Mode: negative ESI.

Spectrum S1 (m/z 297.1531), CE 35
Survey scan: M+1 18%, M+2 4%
strong (>30%): 183.0119 [C8H7O3S- loss of C8H18] 297.1529 [precursor]
medium (5-30%): 184.0198 [C8H8O3S-•]
Call: Ion C16H25O3S-, likely [M-H]- of C16H26O3S; structure open. Class: Benzene and substituted derivatives. Estimated probability 0.99. Eluted at 11.9 min.
Structure candidates for C16H26O3S [M-H]-, most likely first: 4-decan-3-ylbenzenesulfonic acid, CCCCCCCC(CC)c1ccc(S(=O)(=O)O)cc1 0.19 | 4-decan-2-ylbenzenesulfonic acid, CCCCCCCCC(C)c1ccc(S(=O)(=O)O)cc1 0.07 | 4-decylbenzenesulfonic acid, CCCCCCCCCCc1ccc(S(=O)(=O)O)cc1 0.05 | 4-decan-5-ylbenzenesulfonic acid, CCCCCC(CCCC)c1ccc(S(=O)(=O)O)cc1 0.04 | C10-LAS, CCCCCCC(CCC)c1ccc(S(=O)(=O)O)cc1 0.04 | not listed 0.61

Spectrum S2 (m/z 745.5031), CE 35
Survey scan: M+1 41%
strong (>30%): 253.2172 [C16H29O2-] 281.2485 [C18H33O2-] 745.5027 [precursor]
medium (5-30%): 152.9959 [C3H6O5P-]
weak (<5%): 61.9879 191.9460 282.2519 283.2646
Call: Lipid: PG 16:1_18:1 (C40H75O10P, [M-H]-). Eluted at 12.0 min.

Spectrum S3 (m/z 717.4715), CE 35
strong (>30%): 253.2172 [C16H29O2-]
medium (5-30%): 254.2206 281.2483 [C18H33O2-] 283.2643 [C18H35O2-] 284.2674 717.4713 [precursor]
weak (<5%): 152.9958 [C3H6O5P-] 255.2330
Call: The ion is C38H70O10P-. Class: Glycerophospholipids. Estimated probability 1.00. Eluted at 11.9 min.

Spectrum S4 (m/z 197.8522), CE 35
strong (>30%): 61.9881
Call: Not annotated. Eluted at 12.1 min.

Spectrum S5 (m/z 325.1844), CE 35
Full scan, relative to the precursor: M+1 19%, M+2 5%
strong (>30%): 183.0119 [C8H7O3S- loss of C10H22] 325.1841 [precursor]
medium (5-30%): 184.0200 [C8H8O3S-•]
Call: Ion C18H29O3S-, likely [M-H]- of C18H30O3S; structure open. Class: Benzene and substituted derivatives. Estimated probability 0.99. Eluted at 11.9 min.
Structure candidates for C18H30O3S [M-H]-, most likely first: 4-dodecan-3-ylbenzenesulfonic acid, CCCCCCCCCC(CC)c1ccc(S(=O)(=O)O)cc1 0.09 | 4-dodecan-6-ylbenzenesulfonic acid, CCCCCCC(CCCCC)c1ccc(S(=O)(=O)O)cc1 0.09 | 4-dodecan-2-ylbenzenesulfonic acid, CCCCCCCCCCC(C)c1ccc(S(=O)(=O)O)cc1 0.06 | Dodecylbenzenesulfonic acid, CCCCCCCCCCCCc1ccc(S(=O)(=O)O)cc1 0.05 | not listed 0.71

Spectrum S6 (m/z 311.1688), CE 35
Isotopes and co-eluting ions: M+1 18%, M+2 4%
strong (>30%): 183.0119 [C8H7O3S- loss of C9H20] 311.1685 [precursor]
medium (5-30%): 146.9609 174.9559 184.0200 [C8H8O3S-•]
weak (<5%): 118.9659 197.0277
Call: Ion C17H27O3S-, likely [M-H]- of C17H28O3S; structure open. Class: Benzene and substituted derivatives. Estimated probability 1.00. Eluted at 11.9 min.
Structure candidates for C17H28O3S [M-H]-, most likely first: 4-undecan-3-ylbenzenesulfonic acid, CCCCCCCCC(CC)c1ccc(S(=O)(=O)O)cc1 0.12 | 4-undecan-6-ylbenzenesulfonic acid, CCCCCC(CCCCC)c1ccc(S(=O)(=O)O)cc1 0.11 | 4-undecan-2-ylbenzenesulfonic acid, CCCCCCCCCC(C)c1ccc(S(=O)(=O)O)cc1 0.06 | C11-LAS, CCCCCCC(CCCC)c1ccc(S(=O)(=O)O)cc1 0.05 | not listed 0.66

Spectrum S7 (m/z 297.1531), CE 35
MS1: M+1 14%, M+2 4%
strong (>30%): 183.0119 [C8H7O3S- loss of C8H18] 297.1529 [precursor]
medium (5-30%): 184.0202 [C8H8O3S-•]
weak (<5%): 92.9277 160.9759
Call: Ion C16H25O3S-, likely [M-H]- of C16H26O3S; structure open. Class: Benzene and substituted derivatives. Estimated probability 0.99. Eluted at 12.0 min.
Structure candidates for C16H26O3S [M-H]-, most likely first: 4-decan-3-ylbenzenesulfonic acid, CCCCCCCC(CC)c1ccc(S(=O)(=O)O)cc1 0.19 | 4-decan-2-ylbenzenesulfonic acid, CCCCCCCCC(C)c1ccc(S(=O)(=O)O)cc1 0.07 | 4-decylbenzenesulfonic acid, CCCCCCCCCCc1ccc(S(=O)(=O)O)cc1 0.05 | 4-decan-5-ylbenzenesulfonic acid, CCCCCC(CCCC)c1ccc(S(=O)(=O)O)cc1 0.04 | C10-LAS, CCCCCCC(CCC)c1ccc(S(=O)(=O)O)cc1 0.04 | not listed 0.61

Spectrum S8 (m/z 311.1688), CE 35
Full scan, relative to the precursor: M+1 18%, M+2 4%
strong (>30%): 183.0119 [C8H7O3S- loss of C9H20] 311.1686 [precursor]
medium (5-30%): 146.9610 174.9559 184.0200 [C8H8O3S-•]
weak (<5%): 61.9880 118.9660
Call: Ion C17H27O3S-, likely [M-H]- of C17H28O3S; structure open. Class: Benzene and substituted derivatives. Estimated probability 1.00. Eluted at 12.0 min.
Structure candidates for C17H28O3S [M-H]-, most likely first: 4-undecan-3-ylbenzenesulfonic acid, CCCCCCCCC(CC)c1ccc(S(=O)(=O)O)cc1 0.12 | 4-undecan-6-ylbenzenesulfonic acid, CCCCCC(CCCCC)c1ccc(S(=O)(=O)O)cc1 0.11 | 4-undecan-2-ylbenzenesulfonic acid, CCCCCCCCCC(C)c1ccc(S(=O)(=O)O)cc1 0.06 | C11-LAS, CCCCCCC(CCCC)c1ccc(S(=O)(=O)O)cc1 0.05 | not listed 0.66

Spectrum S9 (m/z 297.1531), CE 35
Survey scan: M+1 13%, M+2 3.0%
strong (>30%): 183.0118 [C8H7O3S- loss of C8H18] 297.1529 [precursor]
medium (5-30%): 92.9276 184.0196 [C8H8O3S-•]
weak (<5%): 71.0610 79.8879 92.9762 132.9810
Call: Ion C16H25O3S-, likely [M-H]- of C16H26O3S; structure open. Class: Benzene and substituted derivatives. Estimated probability 0.97. Eluted at 12.1 min.
Structure candidates for C16H26O3S [M-H]-, most likely first: 4-decan-3-ylbenzenesulfonic acid, CCCCCCCC(CC)c1ccc(S(=O)(=O)O)cc1 0.18 | 4-decan-2-ylbenzenesulfonic acid, CCCCCCCCC(C)c1ccc(S(=O)(=O)O)cc1 0.07 | 4-decylbenzenesulfonic acid, CCCCCCCCCCc1ccc(S(=O)(=O)O)cc1 0.05 | 4-decan-5-ylbenzenesulfonic acid, CCCCCC(CCCC)c1ccc(S(=O)(=O)O)cc1 0.04 | C10-LAS, CCCCCCC(CCC)c1ccc(S(=O)(=O)O)cc1 0.04 | not listed 0.62

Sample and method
Organism: Vibrio cholerae
Acquired on: Thermo Fusion Orbitrap
Study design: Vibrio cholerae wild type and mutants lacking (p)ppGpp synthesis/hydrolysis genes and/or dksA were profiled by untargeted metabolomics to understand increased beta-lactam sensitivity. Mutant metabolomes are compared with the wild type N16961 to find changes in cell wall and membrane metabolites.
Strain: N16961 background
Genotype: wild type
Material: bacterial cells
Method: rp neg
Data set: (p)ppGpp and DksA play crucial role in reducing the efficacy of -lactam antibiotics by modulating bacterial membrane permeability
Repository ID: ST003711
